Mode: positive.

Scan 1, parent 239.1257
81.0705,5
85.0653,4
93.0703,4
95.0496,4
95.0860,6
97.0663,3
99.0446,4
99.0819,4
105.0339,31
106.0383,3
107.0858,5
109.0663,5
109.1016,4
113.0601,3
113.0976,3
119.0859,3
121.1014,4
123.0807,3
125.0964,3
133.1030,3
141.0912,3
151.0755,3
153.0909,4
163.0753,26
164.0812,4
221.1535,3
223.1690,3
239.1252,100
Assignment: C11H20NaO4+; most likely C11H20O4 as [M+Na]+. No structure assigned. Another ion of the same compound would help confirm this. Retention 4.0 min.
Peaks: 239.1252 C11H20NaO4+ (precursor); 153.0909 C9H13O2+ (C2H7NaO2 lost); 151.0755 C9H11O2+ (C2H9NaO2 lost); 141.0912 C8H13O2+ (C3H7NaO2 lost); 119.0859 C9H11+; 113.0601 C6H9O2+; 109.1016 C8H13+; 107.0858 C8H11+; 105.0339 C7H5O+; 99.0446 C5H7O2+; 95.0860 C7H11+; 95.0496 C6H7O+; 93.0703 C7H9+; 85.0653 C5H9O+; 81.0705 C6H9+

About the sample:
Source given for the study: Bike
MS platform: Q Exactive
Study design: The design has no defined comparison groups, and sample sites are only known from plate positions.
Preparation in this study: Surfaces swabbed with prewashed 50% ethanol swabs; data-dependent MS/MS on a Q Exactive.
Material: swab of bike, helmet or lock surface
Extract: 50% ethanol swab
Setting: bike and helmet surfaces
Title: Wide MS Course Human Habitat Group 1
MassIVE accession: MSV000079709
